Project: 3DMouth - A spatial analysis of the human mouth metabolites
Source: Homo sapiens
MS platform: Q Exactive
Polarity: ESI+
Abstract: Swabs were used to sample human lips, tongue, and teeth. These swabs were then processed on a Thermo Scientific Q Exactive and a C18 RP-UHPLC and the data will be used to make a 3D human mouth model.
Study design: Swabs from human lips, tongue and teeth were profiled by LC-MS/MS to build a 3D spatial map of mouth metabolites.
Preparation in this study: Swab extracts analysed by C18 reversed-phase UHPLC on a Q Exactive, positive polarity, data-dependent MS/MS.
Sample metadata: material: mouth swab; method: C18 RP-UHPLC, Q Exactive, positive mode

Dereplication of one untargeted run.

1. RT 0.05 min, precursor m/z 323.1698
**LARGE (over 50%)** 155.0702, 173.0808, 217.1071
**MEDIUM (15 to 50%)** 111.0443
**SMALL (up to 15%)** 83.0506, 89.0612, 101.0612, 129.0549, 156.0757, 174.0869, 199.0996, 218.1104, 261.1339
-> Composition C14H27O8+; not identified further. Likely class: Fatty Acyls.
Peak assignments: 83.0506 C5H7O+; 89.0612 C4H9O2+; 101.0612 C5H9O2+; 111.0443 C6H7O2+; 129.0549 C6H9O3+; 261.1339 C12H21O6+ loss of C2H6O2

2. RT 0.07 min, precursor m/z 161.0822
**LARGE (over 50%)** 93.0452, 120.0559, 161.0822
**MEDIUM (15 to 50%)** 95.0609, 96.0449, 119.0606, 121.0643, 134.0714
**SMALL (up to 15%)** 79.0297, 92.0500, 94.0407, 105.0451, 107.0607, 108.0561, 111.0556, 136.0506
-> Composition C8H9N4+; not identified further.
Peak assignments: 79.0297 C4H3N2+ loss of C4H6N2; 92.0500 C6H6N+ loss of C2H3N3; 93.0452 C5H5N2+ loss of C3H4N2; 94.0407 C4H4N3+ loss of C4H5N; 95.0609 C5H7N2+ loss of C3H2N2; 105.0451 C6H5N2+ loss of C2H4N2; 107.0607 C6H7N2+ loss of C2H2N2; 108.0561 C5H6N3+ loss of C3H3N; 119.0606 C7H7N2+ loss of CH2N2; 120.0559 C6H6N3+ loss of C2H3N; 134.0714 C7H8N3+ loss of HCN; 161.0822 precursor

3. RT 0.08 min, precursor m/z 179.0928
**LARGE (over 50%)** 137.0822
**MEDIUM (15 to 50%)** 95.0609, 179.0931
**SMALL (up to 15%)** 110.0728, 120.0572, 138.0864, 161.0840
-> Ion C8H11N4O+, likely [M+H]+ of C8H10N4O; structure open.
Peak assignments: 95.0609 C5H7N2+ loss of C3H4N2O; 137.0822 C6H9N4+ loss of C2H2O; 161.0840 C8H9N4+ loss of H2O; 179.0931 precursor

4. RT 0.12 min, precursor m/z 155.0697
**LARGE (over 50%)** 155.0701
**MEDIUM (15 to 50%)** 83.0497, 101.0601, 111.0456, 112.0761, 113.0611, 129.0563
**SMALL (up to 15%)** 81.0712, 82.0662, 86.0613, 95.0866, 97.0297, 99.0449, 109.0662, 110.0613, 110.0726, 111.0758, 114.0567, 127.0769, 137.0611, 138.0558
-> Composition C8H11O3+; not identified further. Possibly formed in the source.
Peak assignments: 81.0712 C6H9+ loss of C2H2O3; 83.0497 C5H7O+ loss of C3H4O2; 97.0297 C5H5O2+ loss of C3H6O; 99.0449 C5H7O2+ loss of C3H4O; 101.0601 C5H9O2+ loss of C3H2O; 109.0662 C7H9O+ loss of CH2O2; 111.0456 C6H7O2+ loss of C2H4O; 113.0611 C6H9O2+ loss of C2H2O; 127.0769 C7H11O2+ loss of CO; 129.0563 C6H9O3+ loss of C2H2; 137.0611 C8H9O2+ loss of H2O

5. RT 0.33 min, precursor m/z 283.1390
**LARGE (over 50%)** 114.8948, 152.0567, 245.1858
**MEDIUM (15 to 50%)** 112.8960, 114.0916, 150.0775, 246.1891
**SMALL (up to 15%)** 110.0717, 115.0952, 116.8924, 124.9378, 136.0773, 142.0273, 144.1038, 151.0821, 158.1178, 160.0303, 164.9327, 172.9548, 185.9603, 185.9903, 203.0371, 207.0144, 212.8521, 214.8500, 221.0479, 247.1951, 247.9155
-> Unknown.

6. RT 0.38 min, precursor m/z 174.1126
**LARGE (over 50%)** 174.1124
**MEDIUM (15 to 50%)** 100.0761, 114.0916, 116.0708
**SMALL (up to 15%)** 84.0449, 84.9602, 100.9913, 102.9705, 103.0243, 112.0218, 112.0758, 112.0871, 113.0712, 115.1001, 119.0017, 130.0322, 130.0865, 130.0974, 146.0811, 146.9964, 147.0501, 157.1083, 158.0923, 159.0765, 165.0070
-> Composition C8H16NO3+; not identified further.
Peak assignments: 84.0449 C4H6NO+ loss of C4H10O2; 100.0761 C5H10NO+ loss of C3H6O2; 112.0758 C6H10NO+ loss of C2H6O2; 114.0916 C6H12NO+ loss of C2H4O2; 116.0708 C5H10NO2+ loss of C3H6O; 130.0865 C6H12NO2+ loss of C2H4O; 146.0811 C6H12NO3+ loss of C2H4; 174.1124 precursor
Ranked candidates for C8H15NO3 [M+H]+: CC(=O)CC(C)NC(C)C(=O)O: 12%; something else: 88%

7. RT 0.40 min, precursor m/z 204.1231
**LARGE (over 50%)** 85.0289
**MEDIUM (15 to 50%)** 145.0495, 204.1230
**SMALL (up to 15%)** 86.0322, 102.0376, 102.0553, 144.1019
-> Composition C9H18NO4+; not identified further.
Peak assignments: 85.0289 C4H5O2+; 102.0553 C4H8NO2+; 144.1019 C7H14NO2+ loss of C2H4O2; 145.0495 C6H9O4+ loss of C3H9N; 204.1230 precursor
Ranked candidates for C9H18NO4 [M+H]+: Acetylcarnitine, CC(=O)OC(CC(=O)O)C[N+](C)(C)C: 30%; something else: 70%

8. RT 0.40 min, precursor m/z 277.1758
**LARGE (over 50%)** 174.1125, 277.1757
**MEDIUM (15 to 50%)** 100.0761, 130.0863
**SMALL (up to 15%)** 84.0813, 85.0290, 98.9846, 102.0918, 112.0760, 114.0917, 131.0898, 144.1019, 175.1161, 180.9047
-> Ion C12H25N2O5+, likely [M+H]+ of C12H24N2O5; structure open. Likely class: Oxazinanes.
Peak assignments: 84.0813 C5H10N+; 85.0290 C4H5O2+; 100.0761 C5H10NO+; 102.0918 C5H12NO+; 112.0760 C6H10NO+; 114.0917 C6H12NO+; 130.0863 C6H12NO2+; 144.1019 C7H14NO2+; 174.1125 C8H16NO3+; 277.1757 precursor
Ranked candidates for C12H24N2O5 [M+H]+: [O-][N+]1(CCOCC[N+]2([O-])CCOCC2)CCOCC1 (in silico): 15%; 4-[2-(2-morpholin-4-yloxyethoxy)ethoxy]morpholine, C(CON1CCOCC1)OCCON1CCOCC1: 4%; something else: 81%

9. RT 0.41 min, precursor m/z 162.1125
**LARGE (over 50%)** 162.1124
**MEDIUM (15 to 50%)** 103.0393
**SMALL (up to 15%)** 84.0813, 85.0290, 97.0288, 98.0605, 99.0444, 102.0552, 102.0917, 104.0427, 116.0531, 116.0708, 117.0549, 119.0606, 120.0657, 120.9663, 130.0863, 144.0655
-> Composition C7H16NO3+; not identified further.
Peak assignments: 84.0813 C5H10N+ loss of C2H6O3; 85.0290 C4H5O2+ loss of C3H11NO; 98.0605 C5H8NO+ loss of C2H8O2; 99.0444 C5H7O2+ loss of C2H9NO; 102.0552 C4H8NO2+ loss of C3H8O; 102.0917 C5H12NO+ loss of C2H4O2; 103.0393 C4H7O3+ loss of C3H9N; 116.0708 C5H10NO2+ loss of C2H6O; 117.0549 C5H9O3+ loss of C2H7N; 120.0657 C4H10NO3+ loss of C3H6; 130.0863 C6H12NO2+ loss of CH4O; 162.1124 precursor

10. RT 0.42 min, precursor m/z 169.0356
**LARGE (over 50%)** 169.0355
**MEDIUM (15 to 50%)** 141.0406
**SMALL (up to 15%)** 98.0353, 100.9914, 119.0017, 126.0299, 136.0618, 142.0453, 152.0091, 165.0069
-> Uric acid, C5H4N4O3, [M+H]+, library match (level 2). SMILES O=c1[nH]c(=O)c2[nH]c(=O)[nH]c2[nH]1. Class: Organoheterocyclic compounds > Imidazopyrimidines.
Peak assignments: 98.0353 C3H4N3O+ loss of C2HNO2; 126.0299 C4H4N3O2+ loss of HNCO; 141.0406 C4H5N4O2+ loss of CO; 169.0355 precursor

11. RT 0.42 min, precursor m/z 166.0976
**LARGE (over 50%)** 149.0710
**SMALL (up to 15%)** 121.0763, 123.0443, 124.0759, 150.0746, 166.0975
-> Ion C8H12N3O+, likely [M+H]+ of C8H11N3O; structure open.
Peak assignments: 121.0763 C7H9N2+ loss of CH3NO; 124.0759 C7H10NO+ loss of CH2N2; 149.0710 C8H9N2O+ loss of NH3; 166.0975 precursor
Ranked candidates for C8H11N3O [M+H]+: (3-amino-4-methylphenyl)urea, Cc1ccc(NC(N)=O)cc1N: 25%; (5-amino-2-methylphenyl)urea, Cc1ccc(N)cc1NC(N)=O: 11%; (3-amino-2-methylphenyl)urea, Cc1c(N)cccc1NC(N)=O: 3%; something else: 61%

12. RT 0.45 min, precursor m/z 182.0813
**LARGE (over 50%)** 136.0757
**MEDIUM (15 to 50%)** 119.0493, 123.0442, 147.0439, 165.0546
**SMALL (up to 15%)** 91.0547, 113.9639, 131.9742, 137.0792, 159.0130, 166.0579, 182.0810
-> Tyrosine, C9H11NO3, [M+H]+, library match (level 2). SMILES NC(Cc1ccc(O)cc1)C(=O)O. Belongs to Organic acids and derivatives > Carboxylic acids and derivatives.
Peak assignments: 91.0547 C7H7+ loss of C2H5NO3; 119.0493 C8H7O+ loss of CH5NO2; 123.0442 C7H7O2+ loss of C2H5NO; 136.0757 C8H10NO+ loss of CH2O2; 147.0439 C9H7O2+ loss of H2O + NH3; 165.0546 C9H9O3+ loss of NH3; 182.0810 precursor

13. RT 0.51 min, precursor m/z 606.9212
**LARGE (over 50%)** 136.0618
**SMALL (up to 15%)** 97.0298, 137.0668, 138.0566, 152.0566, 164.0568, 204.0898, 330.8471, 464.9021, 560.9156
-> Unknown.

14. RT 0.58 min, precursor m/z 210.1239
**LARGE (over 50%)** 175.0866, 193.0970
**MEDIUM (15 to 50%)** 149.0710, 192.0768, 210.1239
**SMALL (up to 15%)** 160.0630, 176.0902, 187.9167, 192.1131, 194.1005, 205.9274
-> Ion C10H16N3O2+, likely [M+H]+ of C10H15N3O2; structure open. Likely class: Benzene and substituted derivatives.
Peak assignments: 149.0710 C8H9N2O+ loss of C2H7NO; 175.0866 C10H11N2O+ loss of H2O + NH3; 192.1131 C10H14N3O+ loss of H2O; 193.0970 C10H13N2O2+ loss of NH3; 210.1239 precursor

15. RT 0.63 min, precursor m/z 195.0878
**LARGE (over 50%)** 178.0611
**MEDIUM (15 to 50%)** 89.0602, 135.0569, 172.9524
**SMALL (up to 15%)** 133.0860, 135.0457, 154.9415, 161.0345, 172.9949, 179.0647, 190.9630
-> Composition C8H11N4O2+; not identified further.
Peak assignments: 135.0569 C7H7N2O+ loss of CH4N2O; 178.0611 C8H8N3O2+ loss of NH3
Ranked candidates for C8H10N4O2 [M+H]+: [3-(carbamoylamino)phenyl]urea, NC(=O)Nc1cccc(NC(N)=O)c1: 38%; 3-(2-carbamoylhydrazinyl)benzamide, NC(=O)NNc1cccc(C(N)=O)c1: 4%; something else: 58%

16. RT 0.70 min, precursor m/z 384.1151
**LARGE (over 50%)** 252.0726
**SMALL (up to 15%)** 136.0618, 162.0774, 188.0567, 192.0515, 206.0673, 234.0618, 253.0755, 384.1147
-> Level 2: S-N6-succinyladenosine | C14H17N5O8 | [M+H]+ | O=C(O)CC(Nc1ncnc2c1ncn2C1OC(CO)C(O)C1O)C(=O)O

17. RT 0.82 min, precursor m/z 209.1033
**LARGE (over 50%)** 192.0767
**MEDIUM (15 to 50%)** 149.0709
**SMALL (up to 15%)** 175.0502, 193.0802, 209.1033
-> Composition C9H13N4O2+; not identified further.
Peak assignments: 149.0709 C8H9N2O+ loss of CH4N2O; 192.0767 C9H10N3O2+ loss of NH3; 209.1033 precursor
Ranked candidates: [3-(carbamoylamino)-4-methylphenyl]urea, Cc1ccc(NC(N)=O)cc1NC(N)=O as [M+H]+: 19%; [3-(carbamoylamino)-2-methylphenyl]urea, Cc1c(NC(N)=O)cccc1NC(N)=O as [M+H]+: 6%; (3-isocyanato-4-methylphenyl)urea, Cc1ccc(NC(N)=O)cc1N=C=O as [M+NH4]+: 5%; something else: 70%

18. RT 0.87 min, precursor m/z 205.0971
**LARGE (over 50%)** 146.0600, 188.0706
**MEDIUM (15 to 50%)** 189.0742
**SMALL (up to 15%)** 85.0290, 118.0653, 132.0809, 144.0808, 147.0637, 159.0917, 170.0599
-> Level 2: Tryptophan | C11H12N2O2 | [M+H]+ | NC(Cc1c[nH]c2ccccc12)C(=O)O Alternative with the same formula: O=C(O)CNCc1c[nH]c2ccccc12. Class: Organoheterocyclic compounds / Indoles and derivatives.
Peak assignments: 118.0653 C8H8N+ loss of C3H5NO2; 132.0809 C9H10N+ loss of C2H3NO2; 144.0808 C10H10N+ loss of CH3NO2; 146.0600 C9H8NO+ loss of C2H5NO; 159.0917 C10H11N2+ loss of CH2O2; 170.0599 C11H8NO+ loss of H2O + NH3; 188.0706 C11H10NO2+ loss of NH3
